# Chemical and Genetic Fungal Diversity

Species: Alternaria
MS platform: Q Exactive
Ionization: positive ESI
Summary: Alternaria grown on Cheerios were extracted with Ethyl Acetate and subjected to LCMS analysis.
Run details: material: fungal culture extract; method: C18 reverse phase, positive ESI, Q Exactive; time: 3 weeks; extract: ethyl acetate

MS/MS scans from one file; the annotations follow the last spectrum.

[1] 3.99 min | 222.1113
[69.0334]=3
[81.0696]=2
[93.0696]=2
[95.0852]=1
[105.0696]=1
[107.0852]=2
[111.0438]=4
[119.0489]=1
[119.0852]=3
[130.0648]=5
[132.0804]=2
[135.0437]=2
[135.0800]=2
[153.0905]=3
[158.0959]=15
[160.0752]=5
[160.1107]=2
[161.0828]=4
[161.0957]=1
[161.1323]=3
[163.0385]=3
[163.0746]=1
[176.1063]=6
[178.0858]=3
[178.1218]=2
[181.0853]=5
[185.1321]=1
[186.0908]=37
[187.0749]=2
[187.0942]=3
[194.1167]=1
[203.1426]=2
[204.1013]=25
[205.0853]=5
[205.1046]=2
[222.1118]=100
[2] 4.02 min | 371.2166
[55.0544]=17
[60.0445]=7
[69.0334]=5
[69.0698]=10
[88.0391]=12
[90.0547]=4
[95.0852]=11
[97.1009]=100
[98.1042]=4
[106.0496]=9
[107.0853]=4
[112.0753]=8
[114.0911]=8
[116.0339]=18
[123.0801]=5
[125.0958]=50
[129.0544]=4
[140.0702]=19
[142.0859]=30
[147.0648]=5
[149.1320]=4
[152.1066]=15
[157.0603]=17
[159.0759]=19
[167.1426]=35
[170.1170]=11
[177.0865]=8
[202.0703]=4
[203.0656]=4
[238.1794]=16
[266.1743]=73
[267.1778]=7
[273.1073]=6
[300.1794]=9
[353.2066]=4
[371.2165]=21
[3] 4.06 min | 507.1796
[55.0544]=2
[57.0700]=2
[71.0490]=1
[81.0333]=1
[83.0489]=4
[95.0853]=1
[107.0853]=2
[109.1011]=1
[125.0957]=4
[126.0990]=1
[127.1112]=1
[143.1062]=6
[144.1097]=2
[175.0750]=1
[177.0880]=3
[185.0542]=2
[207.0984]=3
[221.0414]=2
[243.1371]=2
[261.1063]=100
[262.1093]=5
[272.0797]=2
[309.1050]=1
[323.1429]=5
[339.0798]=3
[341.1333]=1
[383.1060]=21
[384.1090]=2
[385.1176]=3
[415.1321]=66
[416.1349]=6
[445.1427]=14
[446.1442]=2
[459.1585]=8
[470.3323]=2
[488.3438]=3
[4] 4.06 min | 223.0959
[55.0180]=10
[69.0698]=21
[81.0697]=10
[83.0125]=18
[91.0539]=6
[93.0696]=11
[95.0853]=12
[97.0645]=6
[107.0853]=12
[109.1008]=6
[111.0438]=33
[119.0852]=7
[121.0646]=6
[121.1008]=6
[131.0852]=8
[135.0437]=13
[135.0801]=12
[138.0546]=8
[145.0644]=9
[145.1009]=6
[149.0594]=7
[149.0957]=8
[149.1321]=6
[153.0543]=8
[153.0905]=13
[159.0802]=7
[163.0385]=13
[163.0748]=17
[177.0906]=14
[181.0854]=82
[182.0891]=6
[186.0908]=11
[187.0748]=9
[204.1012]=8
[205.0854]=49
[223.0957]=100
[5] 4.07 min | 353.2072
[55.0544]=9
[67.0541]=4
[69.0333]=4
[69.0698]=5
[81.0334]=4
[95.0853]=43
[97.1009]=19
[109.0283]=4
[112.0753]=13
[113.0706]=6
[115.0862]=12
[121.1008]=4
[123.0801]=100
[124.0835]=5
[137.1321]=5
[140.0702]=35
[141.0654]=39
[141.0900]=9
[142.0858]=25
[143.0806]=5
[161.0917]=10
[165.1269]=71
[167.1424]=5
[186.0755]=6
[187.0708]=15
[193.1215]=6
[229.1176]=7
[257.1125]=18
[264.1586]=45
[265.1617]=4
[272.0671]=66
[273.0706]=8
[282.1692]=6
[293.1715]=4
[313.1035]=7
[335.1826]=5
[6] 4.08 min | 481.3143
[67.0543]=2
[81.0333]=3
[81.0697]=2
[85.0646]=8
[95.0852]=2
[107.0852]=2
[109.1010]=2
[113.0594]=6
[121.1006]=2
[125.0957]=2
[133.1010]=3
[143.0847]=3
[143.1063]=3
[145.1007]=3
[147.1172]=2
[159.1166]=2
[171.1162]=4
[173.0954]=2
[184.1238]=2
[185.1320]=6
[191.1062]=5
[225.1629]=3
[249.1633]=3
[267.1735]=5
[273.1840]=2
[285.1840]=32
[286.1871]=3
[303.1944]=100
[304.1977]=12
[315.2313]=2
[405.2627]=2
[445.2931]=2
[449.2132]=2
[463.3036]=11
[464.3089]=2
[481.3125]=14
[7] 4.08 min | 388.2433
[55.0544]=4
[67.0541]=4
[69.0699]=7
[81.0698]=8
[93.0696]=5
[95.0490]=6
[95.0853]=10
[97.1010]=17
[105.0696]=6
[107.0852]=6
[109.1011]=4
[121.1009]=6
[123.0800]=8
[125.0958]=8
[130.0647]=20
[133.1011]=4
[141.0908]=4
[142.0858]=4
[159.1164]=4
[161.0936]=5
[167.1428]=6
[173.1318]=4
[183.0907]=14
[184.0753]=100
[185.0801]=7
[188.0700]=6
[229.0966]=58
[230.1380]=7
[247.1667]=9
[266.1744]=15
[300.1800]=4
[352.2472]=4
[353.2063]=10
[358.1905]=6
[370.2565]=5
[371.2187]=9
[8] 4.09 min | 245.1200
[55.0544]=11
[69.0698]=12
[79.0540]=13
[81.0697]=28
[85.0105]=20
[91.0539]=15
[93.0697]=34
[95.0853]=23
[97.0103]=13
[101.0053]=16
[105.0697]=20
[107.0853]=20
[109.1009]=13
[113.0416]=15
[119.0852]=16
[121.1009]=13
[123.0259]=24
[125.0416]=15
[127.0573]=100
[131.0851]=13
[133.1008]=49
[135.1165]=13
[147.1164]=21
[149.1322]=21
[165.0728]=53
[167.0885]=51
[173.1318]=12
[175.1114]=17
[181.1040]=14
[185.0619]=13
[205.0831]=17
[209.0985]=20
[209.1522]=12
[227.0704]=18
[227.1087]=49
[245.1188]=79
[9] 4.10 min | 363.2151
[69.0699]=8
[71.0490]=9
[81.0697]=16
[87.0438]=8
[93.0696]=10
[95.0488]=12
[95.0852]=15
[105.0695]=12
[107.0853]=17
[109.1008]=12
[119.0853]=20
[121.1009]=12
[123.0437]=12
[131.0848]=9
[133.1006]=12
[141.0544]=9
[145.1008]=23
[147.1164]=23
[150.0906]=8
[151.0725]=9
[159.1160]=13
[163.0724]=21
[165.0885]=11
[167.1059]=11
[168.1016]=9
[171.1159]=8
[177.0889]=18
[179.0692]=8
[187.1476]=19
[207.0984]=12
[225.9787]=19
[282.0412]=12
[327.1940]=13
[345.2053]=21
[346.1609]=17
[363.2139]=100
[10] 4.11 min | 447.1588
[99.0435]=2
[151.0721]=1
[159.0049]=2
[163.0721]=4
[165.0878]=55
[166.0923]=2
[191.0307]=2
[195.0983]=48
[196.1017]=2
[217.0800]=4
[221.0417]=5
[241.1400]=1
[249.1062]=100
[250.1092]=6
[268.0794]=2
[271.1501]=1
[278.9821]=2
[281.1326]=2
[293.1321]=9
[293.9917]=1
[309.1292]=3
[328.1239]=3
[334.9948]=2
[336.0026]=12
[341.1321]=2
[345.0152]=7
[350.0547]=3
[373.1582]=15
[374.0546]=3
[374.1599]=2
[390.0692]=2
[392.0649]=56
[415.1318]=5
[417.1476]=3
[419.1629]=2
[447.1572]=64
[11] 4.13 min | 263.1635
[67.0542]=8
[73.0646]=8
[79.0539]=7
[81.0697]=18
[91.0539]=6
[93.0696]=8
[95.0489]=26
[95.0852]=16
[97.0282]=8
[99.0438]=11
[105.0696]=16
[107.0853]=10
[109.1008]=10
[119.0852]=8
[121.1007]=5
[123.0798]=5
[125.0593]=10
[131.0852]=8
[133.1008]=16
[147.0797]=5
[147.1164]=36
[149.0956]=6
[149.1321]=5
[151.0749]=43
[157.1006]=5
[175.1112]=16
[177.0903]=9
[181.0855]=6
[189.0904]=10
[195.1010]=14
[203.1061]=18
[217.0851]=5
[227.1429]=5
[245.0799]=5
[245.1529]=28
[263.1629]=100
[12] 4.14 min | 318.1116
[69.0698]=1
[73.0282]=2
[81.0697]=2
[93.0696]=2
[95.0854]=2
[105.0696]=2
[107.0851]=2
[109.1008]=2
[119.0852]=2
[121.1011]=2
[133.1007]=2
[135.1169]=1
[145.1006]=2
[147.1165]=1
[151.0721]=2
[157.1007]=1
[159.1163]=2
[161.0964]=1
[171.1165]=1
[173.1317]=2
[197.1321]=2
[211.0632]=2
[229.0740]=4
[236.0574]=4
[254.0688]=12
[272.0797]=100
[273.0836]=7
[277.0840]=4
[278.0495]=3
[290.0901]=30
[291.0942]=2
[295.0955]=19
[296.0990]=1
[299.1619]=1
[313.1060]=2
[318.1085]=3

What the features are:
1 (222.1113): Composition C12H16NO3+; not identified further.
Peaks:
222.1118 C12H16NO3+ (precursor)
205.0853 C12H13O3+ (NH3 lost)
204.1013 C12H14NO2+ (H2O lost)
187.0749 C12H11O2+ (H2O + NH3 lost)
186.0908 C12H12NO+ (2 H2O lost)
181.0853 C10H13O3+ (C2H3N lost)
178.1218 C11H16NO+ (CO2 lost)
178.0858 C10H12NO2+ (C2H4O lost)
176.1063 C11H14NO+ (CH2O2 lost)
163.0385 C9H7O3+ (C3H9N lost)
161.0828 C10H11NO+•
160.1107 C11H14N+ (CH2O3 lost)
160.0752 C10H10NO+ (C2H6O2 lost)
158.0959 C11H12N+ (CH2O2 + H2O lost)
153.0905 C9H13O2+ (C3H3NO lost)
135.0800 C9H11O+ (C3H5NO2 lost)
135.0437 C8H7O2+ (C4H9NO lost)
132.0804 C9H10N+ (C3H6O3 lost)
130.0648 C9H8N+ (C3H8O3 lost)
119.0852 C9H11+
111.0438 C6H7O2+
107.0852 C8H11+
93.0696 C7H9+
81.0696 C6H9+
69.0334 C4H5O+
2 (371.2166): Best ion formula, uncertain: C18H31N2O6+. Another ion of the same compound would help confirm this.
Peaks:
371.2165 C18H31N2O6+ (precursor)
300.1794 C15H26NO5+ (C3H5NO lost)
273.1073 C11H17N2O6+ (C7H14 lost)
266.1743 C15H24NO3+
238.1794 C14H24NO2+
177.0865 C6H13N2O4+
170.1170 C9H16NO2+
167.1426 C11H19O+
159.0759 C6H11N2O3+
157.0603 C6H9N2O3+
152.1066 C9H14NO+
149.1320 C11H17+
147.0648 C6H11O4+
142.0859 C7H12NO2+
140.0702 C7H10NO2+
125.0958 C8H13O+
123.0801 C8H11O+
116.0339 C4H6NO3+
114.0911 C6H12NO+
112.0753 C6H10NO+
107.0853 C8H11+
106.0496 C3H8NO3+
97.1009 C7H13+
95.0852 C7H11+
90.0547 C3H8NO2+
88.0391 C3H6NO2+
69.0698 C5H9+
69.0334 C4H5O+
60.0445 C2H6NO+
55.0544 C4H7+
3 (507.1796): Unassigned.
4 (223.0959): Composition C12H15O4+; not identified further.
Peaks:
223.0957 C12H15O4+ (precursor)
205.0854 C12H13O3+ (H2O lost)
187.0748 C12H11O2+ (2 H2O lost)
181.0854 C10H13O3+ (C2H2O lost)
177.0906 C11H13O2+ (CH2O2 lost)
163.0748 C10H11O2+ (C2H4O2 lost)
163.0385 C9H7O3+ (C3H8O lost)
159.0802 C11H11O+ (CH2O2 + H2O lost)
153.0905 C9H13O2+ (C3H2O2 lost)
153.0543 C8H9O3+ (C4H6O lost)
149.0957 C10H13O+ (C2H2O3 lost)
149.0594 C9H9O2+ (C3H6O2 lost)
145.1009 C11H13+ (CH2O4 lost)
145.0644 C10H9O+ (C2H6O3 lost)
135.0801 C9H11O+ (C3H4O3 lost)
135.0437 C8H7O2+ (C4H8O2 lost)
131.0852 C10H11+ (C2H4O4 lost)
121.0646 C8H9O+
119.0852 C9H11+
111.0438 C6H7O2+
109.1008 C8H13+
107.0853 C8H11+
97.0645 C6H9O+
95.0853 C7H11+
93.0696 C7H9+
91.0539 C7H7+
83.0125 C4H3O2+
81.0697 C6H9+
69.0698 C5H9+
55.0180 C3H3O+
5 (353.2072): Composition C18H29N2O5+; not identified further.
Peaks:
282.1692 C15H24NO4+ (C3H5NO lost)
264.1586 C15H22NO3+ (C3H7NO2 lost)
257.1125 C11H17N2O5+ (C7H12 lost)
229.1176 C10H17N2O4+
193.1215 C12H17O2+
187.0708 C7H11N2O4+
186.0755 C8H12NO4+
167.1424 C11H19O+
165.1269 C11H17O+
161.0917 C6H13N2O3+
143.0806 C6H11N2O2+
142.0858 C7H12NO2+
141.0900 C8H13O2+
141.0654 C6H9N2O2+
140.0702 C7H10NO2+
137.1321 C10H17+
123.0801 C8H11O+
115.0862 C5H11N2O+
113.0706 C5H9N2O+
112.0753 C6H10NO+
109.0283 C6H5O2+
97.1009 C7H13+
95.0853 C7H11+
69.0698 C5H9+
69.0333 C4H5O+
67.0541 C5H7+
55.0544 C4H7+
6 (481.3143): C27H45O7+; most likely C27H44O7 as [M+H]+. No structure assigned.
Peaks:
481.3125 C27H45O7+ (precursor)
463.3036 C27H43O6+ (H2O lost)
303.1944 C19H27O3+
191.1062 C12H15O2+
185.1320 C14H17+
113.0594 C6H9O2+
85.0646 C5H9O+
7 (388.2433): Level 4: C18H33N3O6 | [M+H]+.
Peaks:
353.2063 C18H29N2O5+ (H2O + NH3 lost)
300.1800 C15H26NO5+ (C3H8N2O lost)
266.1744 C15H24NO3+
230.1380 C11H20NO4+
188.0700 C11H10NO2+
184.0753 C12H10NO+
183.0907 C12H11N2+
167.1428 C11H19O+
159.1164 C12H15+
141.0908 C8H13O2+
133.1011 C10H13+
130.0647 C9H8N+
125.0958 C8H13O+
123.0800 C8H11O+
109.1011 C8H13+
107.0852 C8H11+
105.0696 C8H9+
97.1010 C7H13+
95.0853 C7H11+
95.0490 C6H7O+
93.0696 C7H9+
81.0698 C6H9+
69.0699 C5H9+
67.0541 C5H7+
55.0544 C4H7+
8 (245.1200): Composition C12H21O3S+; not identified further.
Peaks:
245.1188 C12H21O3S+ (precursor)
227.1087 C12H19O2S+ (H2O lost)
209.0985 C12H17OS+ (2 H2O lost)
185.0619 C9H13O2S+ (C3H8O lost)
181.1040 C11H17S+ (CH2O2 + H2O lost)
175.1114 C12H15O+ (H6O2S lost)
167.0885 C10H15S+ (C2H6O3 lost)
165.0728 C10H13S+ (C2H8O3 lost)
149.1322 C11H17+ (CH4O3S lost)
147.1164 C11H15+ (CH6O3S lost)
135.1165 C10H15+
133.1008 C10H13+
131.0851 C10H11+
127.0573 C7H11S+
125.0416 C7H9S+
123.0259 C7H7S+
119.0852 C9H11+
113.0416 C6H9S+
109.1009 C8H13+
107.0853 C8H11+
105.0697 C8H9+
101.0053 C4H5OS+
97.0103 C5H5S+
95.0853 C7H11+
93.0697 C7H9+
91.0539 C7H7+
85.0105 C4H5S+
81.0697 C6H9+
79.0540 C6H7+
69.0698 C5H9+
55.0544 C4H7+
9 (363.2151): Composition C21H31O5+; not identified further.
Peaks:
363.2139 C21H31O5+ (precursor)
345.2053 C21H29O4+ (H2O lost)
327.1940 C21H27O3+ (2 H2O lost)
187.1476 C14H19+
179.0692 C10H11O3+
171.1159 C13H15+
167.1059 C10H15O2+
159.1160 C12H15+
147.1164 C11H15+
145.1008 C11H13+
141.0544 C7H9O3+
133.1006 C10H13+
131.0848 C10H11+
123.0437 C7H7O2+
119.0853 C9H11+
109.1008 C8H13+
107.0853 C8H11+
105.0695 C8H9+
95.0852 C7H11+
95.0488 C6H7O+
93.0696 C7H9+
87.0438 C4H7O2+
81.0697 C6H9+
71.0490 C4H7O+
69.0699 C5H9+
10 (447.1588): No confident match or formula.
11 (263.1635): Composition C16H23O3+; not identified further. May be an in-source fragment.
Peaks:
263.1629 C16H23O3+ (precursor)
245.1529 C16H21O2+ (H2O lost)
227.1429 C16H19O+ (2 H2O lost)
203.1061 C13H15O2+ (C3H8O lost)
195.1010 C11H15O3+ (C5H8 lost)
189.0904 C12H13O2+ (C4H10O lost)
181.0855 C10H13O3+ (C6H10 lost)
177.0903 C11H13O2+ (C5H10O lost)
175.1112 C12H15O+ (C4H8O2 lost)
157.1006 C12H13+
151.0749 C9H11O2+
149.1321 C11H17+
149.0956 C10H13O+
147.1164 C11H15+
147.0797 C10H11O+
133.1008 C10H13+
131.0852 C10H11+
125.0593 C7H9O2+
123.0798 C8H11O+
119.0852 C9H11+
109.1008 C8H13+
107.0853 C8H11+
105.0696 C8H9+
99.0438 C5H7O2+
97.0282 C5H5O2+
95.0852 C7H11+
95.0489 C6H7O+
93.0696 C7H9+
91.0539 C7H7+
81.0697 C6H9+
79.0539 C6H7+
73.0646 C4H9O+
67.0542 C5H7+
12 (318.1116): Unknown.
